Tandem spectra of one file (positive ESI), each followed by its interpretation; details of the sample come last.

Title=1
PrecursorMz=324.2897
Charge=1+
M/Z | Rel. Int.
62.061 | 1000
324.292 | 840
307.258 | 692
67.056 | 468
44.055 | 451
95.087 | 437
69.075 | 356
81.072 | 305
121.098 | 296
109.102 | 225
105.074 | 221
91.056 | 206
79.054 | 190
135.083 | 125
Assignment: Fragments are those of a N-acylethanolamine. Mass fits NAE 18:2, C20H37NO2, as [M+H]+. Retention time: 493 s.
Peaks:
- m/z 62.061 C2H8NO+
- m/z 67.056 C5H7+
- m/z 79.054 C6H7+
- m/z 95.087 C7H11+
- m/z 109.102 C8H13+
- m/z 324.292 precursor

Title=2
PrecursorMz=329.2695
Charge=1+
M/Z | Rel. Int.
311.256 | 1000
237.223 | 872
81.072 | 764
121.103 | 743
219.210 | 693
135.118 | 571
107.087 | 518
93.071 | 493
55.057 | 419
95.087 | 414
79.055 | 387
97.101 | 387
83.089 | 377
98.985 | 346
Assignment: Likely formula C19H36O4 ([M+H]+, ion C19H37O4+). Class: Glycerolipids. Retention time: 494 s.
Peaks:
- m/z 79.055 C6H7+
- m/z 93.071 C7H9+
- m/z 95.087 C7H11+
- m/z 97.101 C7H13+
- m/z 107.087 C8H11+
- m/z 121.103 C9H13+
- m/z 135.118 C10H15+ (C9H22O4 lost)
- m/z 219.210 C16H27+ (C3H10O4 lost)
- m/z 237.223 C16H29O+ (C3H8O3 lost)
- m/z 311.256 C19H35O3+ (H2O lost)

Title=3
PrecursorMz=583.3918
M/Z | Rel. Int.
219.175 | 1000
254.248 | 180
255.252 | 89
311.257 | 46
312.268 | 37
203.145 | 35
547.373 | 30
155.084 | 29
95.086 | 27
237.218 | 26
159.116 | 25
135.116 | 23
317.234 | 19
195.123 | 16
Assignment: Unknown. Retention time: 495 s.

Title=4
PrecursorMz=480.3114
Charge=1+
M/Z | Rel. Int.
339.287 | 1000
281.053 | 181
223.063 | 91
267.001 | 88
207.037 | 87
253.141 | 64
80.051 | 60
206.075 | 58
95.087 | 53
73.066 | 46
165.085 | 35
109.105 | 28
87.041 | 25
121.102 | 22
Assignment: Level 3: LPE 18:1 | C23H46NO7P | [M+H]+. The chain is known only by its carbons and double bonds. Retention time: 495 s.
Peaks:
- m/z 73.066 C4H9O+
- m/z 80.051 C5H6N+
- m/z 95.087 C7H11+
- m/z 339.287 C21H39O3+ (C2H8NO4P lost)

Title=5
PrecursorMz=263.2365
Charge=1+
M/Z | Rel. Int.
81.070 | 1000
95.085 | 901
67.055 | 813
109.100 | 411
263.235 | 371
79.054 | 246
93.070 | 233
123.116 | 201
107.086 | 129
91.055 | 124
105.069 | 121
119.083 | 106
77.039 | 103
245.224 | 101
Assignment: Ion formula C18H31O+; adduct and structure open. Class: Fatty Acyls. Retention time: 496 s.
Peaks:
- m/z 67.055 C5H7+ (C13H24O lost)
- m/z 77.039 C6H5+ (C12H26O lost)
- m/z 79.054 C6H7+ (C12H24O lost)
- m/z 81.070 C6H9+ (C12H22O lost)
- m/z 91.055 C7H7+ (C11H24O lost)
- m/z 93.070 C7H9+ (C11H22O lost)
- m/z 95.085 C7H11+ (C11H20O lost)
- m/z 105.069 C8H9+ (C10H22O lost)
- m/z 107.086 C8H11+ (C10H20O lost)
- m/z 109.100 C8H13+ (C10H18O lost)
- m/z 123.116 C9H15+ (C9H16O lost)
- m/z 263.235 precursor

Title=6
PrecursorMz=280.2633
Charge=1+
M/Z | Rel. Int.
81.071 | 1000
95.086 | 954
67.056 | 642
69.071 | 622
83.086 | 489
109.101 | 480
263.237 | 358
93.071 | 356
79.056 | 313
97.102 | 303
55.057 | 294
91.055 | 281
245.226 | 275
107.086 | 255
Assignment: Ion formula C18H34NO+; adduct and structure open. Class: Fatty Acyls. Retention time: 496 s.
Peaks:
- m/z 67.056 C5H7+
- m/z 69.071 C5H9+
- m/z 79.056 C6H7+
- m/z 81.071 C6H9+ (C12H25NO lost)
- m/z 83.086 C6H11+ (C12H23NO lost)
- m/z 91.055 C7H7+ (C11H27NO lost)
- m/z 93.071 C7H9+ (C11H25NO lost)
- m/z 95.086 C7H11+ (C11H23NO lost)
- m/z 97.102 C7H13+ (C11H21NO lost)
- m/z 107.086 C8H11+ (C10H23NO lost)
- m/z 109.101 C8H13+ (C10H21NO lost)
- m/z 245.226 C18H29+ (H2O + NH3 lost)
- m/z 263.237 C18H31O+ (NH3 lost)

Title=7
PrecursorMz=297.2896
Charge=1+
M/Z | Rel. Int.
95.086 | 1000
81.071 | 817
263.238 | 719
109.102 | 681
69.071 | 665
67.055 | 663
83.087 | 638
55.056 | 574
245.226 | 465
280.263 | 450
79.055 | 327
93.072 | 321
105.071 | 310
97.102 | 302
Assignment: Ion formula C18H37N2O+; adduct and structure open. Another ion of the same compound would help confirm this. Retention time: 496 s.
Peaks:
- m/z 67.055 C5H7+
- m/z 69.071 C5H9+
- m/z 79.055 C6H7+
- m/z 81.071 C6H9+
- m/z 83.087 C6H11+
- m/z 93.072 C7H9+
- m/z 95.086 C7H11+
- m/z 97.102 C7H13+
- m/z 105.071 C8H9+ (C10H28N2O lost)
- m/z 109.102 C8H13+ (C10H24N2O lost)
- m/z 280.263 C18H34NO+ (NH3 lost)

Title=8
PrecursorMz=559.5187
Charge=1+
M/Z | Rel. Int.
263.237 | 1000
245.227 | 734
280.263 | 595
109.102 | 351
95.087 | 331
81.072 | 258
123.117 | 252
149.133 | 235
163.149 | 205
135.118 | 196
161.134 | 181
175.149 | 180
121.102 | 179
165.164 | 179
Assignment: Ion formula C36H67N2O2+; adduct and structure open. Retention time: 503 s.
Peaks:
- m/z 81.072 C6H9+
- m/z 95.087 C7H11+
- m/z 109.102 C8H13+
- m/z 121.102 C9H13+
- m/z 123.117 C9H15+
- m/z 135.118 C10H15+
- m/z 149.133 C11H17+
- m/z 161.134 C12H17+
- m/z 163.149 C12H19+
- m/z 165.164 C12H21+
- m/z 175.149 C13H19+
- m/z 245.227 C18H29+
- m/z 263.237 C18H31O+
- m/z 280.263 C18H34NO+

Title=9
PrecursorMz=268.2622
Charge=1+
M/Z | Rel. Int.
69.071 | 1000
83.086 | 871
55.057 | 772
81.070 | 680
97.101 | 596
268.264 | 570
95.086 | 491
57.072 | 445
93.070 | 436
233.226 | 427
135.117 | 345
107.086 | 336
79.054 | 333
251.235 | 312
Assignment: Ion formula C17H34NO+; adduct and structure open. Class: Fatty Acyls. Retention time: 508 s.
Peaks:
- m/z 57.072 C4H9+
- m/z 69.071 C5H9+ (C12H25NO lost)
- m/z 79.054 C6H7+ (C11H27NO lost)
- m/z 81.070 C6H9+ (C11H25NO lost)
- m/z 83.086 C6H11+ (C11H23NO lost)
- m/z 93.070 C7H9+ (C10H25NO lost)
- m/z 95.086 C7H11+ (C10H23NO lost)
- m/z 97.101 C7H13+ (C10H21NO lost)
- m/z 107.086 C8H11+ (C9H23NO lost)
- m/z 135.117 C10H15+ (C7H19NO lost)
- m/z 233.226 C17H29+ (H2O + NH3 lost)
- m/z 251.235 C17H31O+ (NH3 lost)
- m/z 268.264 precursor

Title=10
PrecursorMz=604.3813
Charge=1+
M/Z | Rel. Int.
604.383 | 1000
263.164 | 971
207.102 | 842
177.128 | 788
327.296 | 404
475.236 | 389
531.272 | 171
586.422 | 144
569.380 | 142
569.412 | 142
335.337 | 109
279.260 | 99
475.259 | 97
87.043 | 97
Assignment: Ion formula C34H54NO8+; adduct and structure open. Class: Benzene and substituted derivatives. Retention time: 516 s.
Peaks:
- m/z 87.043 C4H7O2+
- m/z 177.128 C12H17O+
- m/z 207.102 C12H15O3+
- m/z 263.164 C16H23O3+
- m/z 475.236 C26H35O8+ (C8H19N lost)
- m/z 604.383 precursor

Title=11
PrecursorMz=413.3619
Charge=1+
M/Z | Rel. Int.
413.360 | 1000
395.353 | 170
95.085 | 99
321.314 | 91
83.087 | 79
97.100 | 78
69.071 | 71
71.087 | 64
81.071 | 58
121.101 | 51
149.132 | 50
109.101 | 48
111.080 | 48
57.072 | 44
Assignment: Ion formula C25H49O4+; adduct and structure open. Retention time: 519 s.
Peaks:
- m/z 69.071 C5H9+
- m/z 71.087 C5H11+
- m/z 81.071 C6H9+
- m/z 95.085 C7H11+
- m/z 97.100 C7H13+
- m/z 109.101 C8H13+
- m/z 111.080 C7H11O+
- m/z 121.101 C9H13+
- m/z 149.132 C11H17+
- m/z 321.314 C22H41O+ (C3H8O3 lost)
- m/z 395.353 C25H47O3+ (H2O lost)
- m/z 413.360 precursor

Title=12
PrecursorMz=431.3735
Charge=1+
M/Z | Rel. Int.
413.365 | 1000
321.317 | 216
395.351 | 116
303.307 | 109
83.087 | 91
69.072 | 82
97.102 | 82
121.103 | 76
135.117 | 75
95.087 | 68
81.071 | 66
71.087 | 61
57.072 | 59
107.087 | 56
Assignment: Likely formula C25H50O5 ([M+H]+, ion C25H51O5+). Class: Fatty Acyls. Retention time: 519 s.
Peaks:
- m/z 71.087 C5H11+
- m/z 81.071 C6H9+
- m/z 83.087 C6H11+
- m/z 95.087 C7H11+
- m/z 97.102 C7H13+
- m/z 121.103 C9H13+
- m/z 135.117 C10H15+
- m/z 303.307 C22H39+ (C3H12O5 lost)
- m/z 321.317 C22H41O+ (C3H10O4 lost)
- m/z 395.351 C25H47O3+ (2 H2O lost)
- m/z 413.365 C25H49O4+ (H2O lost)

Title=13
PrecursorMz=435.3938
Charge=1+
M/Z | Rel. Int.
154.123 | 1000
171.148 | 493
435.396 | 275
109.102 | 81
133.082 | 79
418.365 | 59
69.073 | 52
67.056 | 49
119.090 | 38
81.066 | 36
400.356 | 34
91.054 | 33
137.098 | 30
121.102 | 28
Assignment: Ion formula C27H51N2O2+; adduct and structure open. Retention time: 520 s.
Peaks:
- m/z 109.102 C8H13+
- m/z 154.123 C9H16NO+
- m/z 171.148 C9H19N2O+
- m/z 418.365 C27H48NO2+ (NH3 lost)
- m/z 435.396 precursor

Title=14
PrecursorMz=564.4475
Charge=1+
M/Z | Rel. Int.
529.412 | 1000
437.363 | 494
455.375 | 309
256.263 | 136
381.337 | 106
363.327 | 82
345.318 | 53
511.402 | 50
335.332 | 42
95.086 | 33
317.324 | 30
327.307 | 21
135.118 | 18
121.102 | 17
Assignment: Likely formula C30H58O8 ([M+NH4]+, ion C30H62NO8+). Class: Glycerolipids. Retention time: 521 s.
Peaks:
- m/z 256.263 C16H34NO+
- m/z 437.363 C27H49O4+ (C3H13NO4 lost)
- m/z 455.375 C27H51O5+ (C3H11NO3 lost)
- m/z 511.402 C30H55O6+ (2 H2O + NH3 lost)
- m/z 529.412 C30H57O7+ (H2O + NH3 lost)
Ranked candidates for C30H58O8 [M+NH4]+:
- bis(2,3-dihydroxypropyl) tetracosanedioate, O=C(CCCCCCCCCCCCCCCCCCCCCCC(=O)OCC(O)CO)OCC(O)CO 0.49
- O=C(CCCCCCCCCCCCCCCCCCCCCCC(=O)OC(CO)CO)OC(CO)CO (in silico) 0.03
- something else 0.48

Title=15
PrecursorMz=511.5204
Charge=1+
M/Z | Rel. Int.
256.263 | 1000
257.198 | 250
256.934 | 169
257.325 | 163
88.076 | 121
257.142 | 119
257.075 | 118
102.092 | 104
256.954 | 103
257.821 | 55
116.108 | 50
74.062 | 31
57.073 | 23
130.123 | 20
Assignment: Ion formula C32H67N2O2+; adduct and structure open. Class: Fatty Acyls. Retention time: 524 s.
Peaks:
- m/z 88.076 C4H10NO+
- m/z 102.092 C5H12NO+
- m/z 116.108 C6H14NO+
- m/z 256.263 C16H34NO+

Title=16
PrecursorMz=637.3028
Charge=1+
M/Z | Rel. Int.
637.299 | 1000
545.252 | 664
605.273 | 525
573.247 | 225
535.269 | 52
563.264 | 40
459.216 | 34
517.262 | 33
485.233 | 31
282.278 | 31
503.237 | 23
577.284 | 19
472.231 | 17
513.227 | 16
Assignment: Likely formula C37H40N4O6 ([M+H]+, ion C37H41N4O6+). Class: Tetrapyrroles and derivatives. Retention time: 524 s.
Peaks:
- m/z 535.269 C33H35N4O3+ (C4H6O3 lost)
- m/z 545.252 C34H33N4O3+ (C3H8O3 lost)
- m/z 563.264 C34H35N4O4+ (C3H6O2 lost)
- m/z 573.247 C35H33N4O4+ (C2H8O2 lost)
- m/z 605.273 C36H37N4O5+ (CH4O lost)
- m/z 637.299 precursor
Ranked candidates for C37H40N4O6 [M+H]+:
- C=Cc1c(C)c2cc3nc(c(CC(=O)OC)c4nc(cc5[nH]c(cc1[nH]2)c(C)c5CC)C(C)=C4C(=O)OC)C(=CCC(=O)OC)C3C 0.26
- C=Cc1c(C)c2cc3nc(c(CCC(=O)OC)c4nc(cc5[nH]c(cc1[nH]2)c(C)c5CC)C(C)=C4C(=O)OC)C(CCC(=O)O)=C3C 0.03
- something else 0.71

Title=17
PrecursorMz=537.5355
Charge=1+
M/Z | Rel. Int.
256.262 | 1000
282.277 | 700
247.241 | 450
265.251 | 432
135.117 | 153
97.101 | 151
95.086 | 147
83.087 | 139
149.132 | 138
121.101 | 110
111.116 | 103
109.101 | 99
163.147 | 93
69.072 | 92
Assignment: Ion formula C34H69N2O2+; adduct and structure open. Class: Fatty Acyls. Retention time: 525 s.
Peaks:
- m/z 69.072 C5H9+
- m/z 83.087 C6H11+
- m/z 95.086 C7H11+
- m/z 97.101 C7H13+
- m/z 109.101 C8H13+
- m/z 111.116 C8H15+
- m/z 121.101 C9H13+
- m/z 135.117 C10H15+
- m/z 149.132 C11H17+
- m/z 163.147 C12H19+
- m/z 256.262 C16H34NO+
- m/z 265.251 C18H33O+

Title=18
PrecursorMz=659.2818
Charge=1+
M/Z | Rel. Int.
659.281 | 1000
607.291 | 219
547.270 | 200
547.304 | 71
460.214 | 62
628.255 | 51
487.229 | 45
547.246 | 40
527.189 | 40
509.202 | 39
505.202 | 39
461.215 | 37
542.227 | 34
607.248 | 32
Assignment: Likely formula C37H40N4O6 ([M+Na]+, ion C37H40N4NaO6+). Class: Tetrapyrroles and derivatives. Another ion of the same compound would help confirm this. Retention time: 525 s.

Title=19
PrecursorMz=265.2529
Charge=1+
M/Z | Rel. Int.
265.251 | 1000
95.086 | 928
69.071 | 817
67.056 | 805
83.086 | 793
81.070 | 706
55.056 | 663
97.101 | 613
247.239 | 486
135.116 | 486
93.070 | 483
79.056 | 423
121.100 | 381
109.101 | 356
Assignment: Likely formula C18H34O2 ([M+H-H2O]+, ion C18H33O+). Class: Fatty Acyls. Retention time: 526 s.
Peaks:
- m/z 67.056 C5H7+ (C13H26O lost)
- m/z 69.071 C5H9+ (C13H24O lost)
- m/z 81.070 C6H9+ (C12H24O lost)
- m/z 83.086 C6H11+ (C12H22O lost)
- m/z 93.070 C7H9+ (C11H24O lost)
- m/z 95.086 C7H11+ (C11H22O lost)
- m/z 97.101 C7H13+ (C11H20O lost)
- m/z 109.101 C8H13+ (C10H20O lost)
- m/z 121.100 C9H13+ (C9H20O lost)
- m/z 135.116 C10H15+ (C8H18O lost)
- m/z 265.251 precursor

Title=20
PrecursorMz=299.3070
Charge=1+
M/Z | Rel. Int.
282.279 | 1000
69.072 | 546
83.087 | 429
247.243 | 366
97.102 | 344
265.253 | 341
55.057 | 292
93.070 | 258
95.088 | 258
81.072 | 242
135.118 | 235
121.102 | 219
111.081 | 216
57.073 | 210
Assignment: Likely formula C18H38N2O ([M+H]+, ion C18H39N2O+). Class: Fatty Acyls. Retention time: 526 s.
Peaks:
- m/z 83.087 C6H11+
- m/z 93.070 C7H9+
- m/z 97.102 C7H13+
- m/z 111.081 C7H11O+ (C11H28N2 lost)
- m/z 121.102 C9H13+ (C9H26N2O lost)
- m/z 135.118 C10H15+ (C8H24N2O lost)
- m/z 282.279 C18H36NO+ (NH3 lost)

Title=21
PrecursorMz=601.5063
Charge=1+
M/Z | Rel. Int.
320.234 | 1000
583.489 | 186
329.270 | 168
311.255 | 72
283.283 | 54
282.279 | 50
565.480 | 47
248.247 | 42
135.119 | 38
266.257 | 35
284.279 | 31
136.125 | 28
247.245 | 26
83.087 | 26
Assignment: Ion formula C36H70KN2O2+; adduct and structure open. Another ion of the same compound would help confirm this. Retention time: 527 s.
Peaks:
- m/z 282.279 C18H36NO+
- m/z 320.234 C18H35KNO+

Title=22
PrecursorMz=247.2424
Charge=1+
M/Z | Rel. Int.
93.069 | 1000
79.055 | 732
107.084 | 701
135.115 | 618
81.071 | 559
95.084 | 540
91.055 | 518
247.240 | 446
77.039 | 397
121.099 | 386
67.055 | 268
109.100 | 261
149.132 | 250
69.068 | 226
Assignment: Ion formula C18H31+; adduct and structure open. Retention time: 527 s.
Peaks:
- m/z 67.055 C5H7+ (C13H24 lost)
- m/z 69.068 C5H9+ (C13H22 lost)
- m/z 77.039 C6H5+ (C12H26 lost)
- m/z 79.055 C6H7+ (C12H24 lost)
- m/z 81.071 C6H9+ (C12H22 lost)
- m/z 91.055 C7H7+ (C11H24 lost)
- m/z 93.069 C7H9+ (C11H22 lost)
- m/z 95.084 C7H11+ (C11H20 lost)
- m/z 109.100 C8H13+ (C10H18 lost)
- m/z 149.132 C11H17+ (C7H14 lost)
- m/z 247.240 precursor

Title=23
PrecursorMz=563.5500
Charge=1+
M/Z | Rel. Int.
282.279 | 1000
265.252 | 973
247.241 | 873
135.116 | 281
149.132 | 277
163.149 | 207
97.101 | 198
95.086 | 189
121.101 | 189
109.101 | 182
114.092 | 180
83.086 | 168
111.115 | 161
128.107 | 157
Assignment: Ion formula C36H71N2O2+; adduct and structure open. Class: Fatty Acyls. Retention time: 528 s.
Peaks:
- m/z 83.086 C6H11+
- m/z 95.086 C7H11+
- m/z 97.101 C7H13+
- m/z 109.101 C8H13+
- m/z 114.092 C6H12NO+
- m/z 121.101 C9H13+
- m/z 128.107 C7H14NO+
- m/z 135.116 C10H15+
- m/z 149.132 C11H17+
- m/z 163.149 C12H19+
- m/z 247.241 C18H31+
- m/z 265.252 C18H33O+
- m/z 282.279 C18H36NO+

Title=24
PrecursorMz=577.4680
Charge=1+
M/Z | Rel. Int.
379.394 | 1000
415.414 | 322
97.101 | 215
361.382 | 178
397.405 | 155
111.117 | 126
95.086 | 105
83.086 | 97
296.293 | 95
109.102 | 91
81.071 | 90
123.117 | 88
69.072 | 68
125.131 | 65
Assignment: [M+H]+ of C32H64O8; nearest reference CC(O)CCCCCCCCCCCCCCCCCCCCCC(O)CCOC1OC(CO)C(O)C(O)C1O, or a close isomer. Chain isomers are possible. Class: Lipids and lipid-like molecules / Fatty Acyls. Retention time: 533 s.
Peaks:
- m/z 95.086 C7H11+
- m/z 97.101 C7H13+
- m/z 109.102 C8H13+
- m/z 111.117 C8H15+
- m/z 123.117 C9H15+
- m/z 379.394 C26H51O+ (C6H14O7 lost)
- m/z 397.405 C26H53O2+ (C6H12O6 lost)

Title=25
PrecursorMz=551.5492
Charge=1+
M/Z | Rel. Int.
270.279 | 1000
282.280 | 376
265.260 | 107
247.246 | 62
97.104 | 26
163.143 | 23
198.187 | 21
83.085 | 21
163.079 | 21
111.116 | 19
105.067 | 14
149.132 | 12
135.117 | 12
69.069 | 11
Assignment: Ion formula C35H71N2O2+; adduct and structure open. Retention time: 535 s.
Peaks:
- m/z 270.279 C17H36NO+
- m/z 282.280 C18H36NO+

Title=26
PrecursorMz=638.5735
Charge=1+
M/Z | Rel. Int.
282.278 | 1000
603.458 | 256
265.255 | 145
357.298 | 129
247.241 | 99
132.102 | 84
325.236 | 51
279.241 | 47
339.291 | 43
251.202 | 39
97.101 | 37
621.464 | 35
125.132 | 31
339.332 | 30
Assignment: Ion formula C39H76NO5+; adduct and structure open. Retention time: 537 s.
Peaks:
- m/z 132.102 C6H14NO2+
- m/z 247.241 C18H31+
- m/z 265.255 C18H33O+
- m/z 282.278 C18H36NO+
- m/z 325.236 C19H33O4+
- m/z 339.291 C21H39O3+
- m/z 357.298 C21H41O4+

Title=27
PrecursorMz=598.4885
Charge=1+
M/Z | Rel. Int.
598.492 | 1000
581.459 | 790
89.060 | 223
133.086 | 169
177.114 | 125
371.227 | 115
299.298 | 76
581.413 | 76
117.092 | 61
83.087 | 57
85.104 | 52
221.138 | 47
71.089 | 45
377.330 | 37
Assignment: Likely formula C31H64O9 ([M+NH4]+, ion C31H68NO9+). Class: Organooxygen compounds. Retention time: 538 s.
Peaks:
- m/z 83.087 C6H11+
- m/z 117.092 C6H13O2+
- m/z 371.227 C16H35O9+
- m/z 377.330 C21H45O5+
- m/z 581.459 C31H65O9+ (NH3 lost)
- m/z 598.492 precursor
Ranked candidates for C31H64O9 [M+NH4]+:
- CCCCCCCCCCCCCCCOCCOCCOCCOCCOCCOCCOCCOCCO 0.49
- CC(C)CCCC(C)CCCC(C)CCOCCOCCOCCOCCOCCOCCOCCOCCO 0.05
- something else 0.46

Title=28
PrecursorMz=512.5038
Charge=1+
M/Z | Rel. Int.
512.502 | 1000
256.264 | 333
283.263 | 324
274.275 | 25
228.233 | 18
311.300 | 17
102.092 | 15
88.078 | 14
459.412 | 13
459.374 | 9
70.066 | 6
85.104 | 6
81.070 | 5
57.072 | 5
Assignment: Ion formula C32H66NO3+; adduct and structure open. Retention time: 539 s.
Peaks:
- m/z 102.092 C5H12NO+
- m/z 228.233 C14H30NO+
- m/z 256.264 C16H34NO+
- m/z 274.275 C16H36NO2+
- m/z 283.263 C18H35O2+
- m/z 512.502 precursor

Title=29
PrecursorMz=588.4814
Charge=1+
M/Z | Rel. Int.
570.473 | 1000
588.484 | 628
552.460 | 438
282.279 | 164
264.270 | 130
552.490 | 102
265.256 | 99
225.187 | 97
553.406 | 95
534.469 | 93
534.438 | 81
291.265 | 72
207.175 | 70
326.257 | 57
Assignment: Likely formula C33H65NO7 ([M+H]+, ion C33H66NO7+). Retention time: 539 s.
Peaks:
- m/z 207.175 C14H23O+
- m/z 225.187 C14H25O2+
- m/z 264.270 C18H34N+
- m/z 282.279 C18H36NO+
- m/z 534.438 C29H60NO7+ (C4H6 lost)
- m/z 534.469 C30H64NO6+ (C3H2O lost)
- m/z 552.460 C33H62NO5+ (2 H2O lost)
- m/z 570.473 C33H64NO6+ (H2O lost)
- m/z 588.484 precursor

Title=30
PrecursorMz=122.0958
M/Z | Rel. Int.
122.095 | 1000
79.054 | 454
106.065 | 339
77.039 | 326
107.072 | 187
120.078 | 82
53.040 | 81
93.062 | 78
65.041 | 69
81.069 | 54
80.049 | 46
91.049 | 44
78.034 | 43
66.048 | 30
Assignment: No annotation. Retention time: 539 s.

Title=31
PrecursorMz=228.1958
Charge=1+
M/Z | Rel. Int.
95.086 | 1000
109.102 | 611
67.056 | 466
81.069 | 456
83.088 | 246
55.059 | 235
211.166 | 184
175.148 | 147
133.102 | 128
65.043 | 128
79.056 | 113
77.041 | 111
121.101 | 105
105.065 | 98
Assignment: Ion formula C13H26NO2+; adduct and structure open. Retention time: 539 s.
Peaks:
- m/z 67.056 C5H7+ (C8H19NO2 lost)
- m/z 81.069 C6H9+ (C7H17NO2 lost)
- m/z 95.086 C7H11+ (C6H15NO2 lost)
- m/z 109.102 C8H13+ (C5H13NO2 lost)
- m/z 121.101 C9H13+ (C4H13NO2 lost)
- m/z 133.102 C10H13+ (C3H13NO2 lost)
- m/z 175.148 C13H19+ (2 H2O + NH3 lost)

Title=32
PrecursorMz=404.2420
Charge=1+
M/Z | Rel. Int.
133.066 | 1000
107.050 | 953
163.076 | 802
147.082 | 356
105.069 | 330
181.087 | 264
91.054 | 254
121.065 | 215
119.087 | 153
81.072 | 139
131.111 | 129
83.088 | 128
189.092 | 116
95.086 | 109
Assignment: Ion formula C23H34NO5+; adduct and structure open. Retention time: 540 s.
Peaks:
- m/z 91.054 C7H7+
- m/z 95.086 C7H11+
- m/z 105.069 C8H9+
- m/z 107.050 C7H7O+
- m/z 119.087 C9H11+
- m/z 121.065 C8H9O+
- m/z 133.066 C9H9O+
- m/z 147.082 C10H11O+
- m/z 163.076 C10H11O2+
- m/z 181.087 C10H13O3+
- m/z 189.092 C12H13O2+

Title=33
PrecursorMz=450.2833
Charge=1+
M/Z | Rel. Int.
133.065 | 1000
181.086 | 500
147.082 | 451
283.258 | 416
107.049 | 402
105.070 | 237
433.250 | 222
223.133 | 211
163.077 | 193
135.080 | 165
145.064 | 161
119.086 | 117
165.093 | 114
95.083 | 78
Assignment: Likely formula C25H36O6 ([M+NH4]+, ion C25H40NO6+). Class: Benzene and substituted derivatives. Retention time: 540 s.
Peaks:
- m/z 105.070 C8H9+
- m/z 107.049 C7H7O+
- m/z 119.086 C9H11+
- m/z 133.065 C9H9O+
- m/z 135.080 C9H11O+
- m/z 145.064 C10H9O+
- m/z 147.082 C10H11O+
- m/z 163.077 C10H11O2+
- m/z 165.093 C10H13O2+
- m/z 181.086 C10H13O3+
- m/z 223.133 C13H19O3+

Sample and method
Source given for the study: unidentified soil organisms
Mass spectrometer: TripleTOF 5600
Material: soil
Method: positive mode, TripleTOF 5600
Study: Nitrogen deposition soil samples
Repository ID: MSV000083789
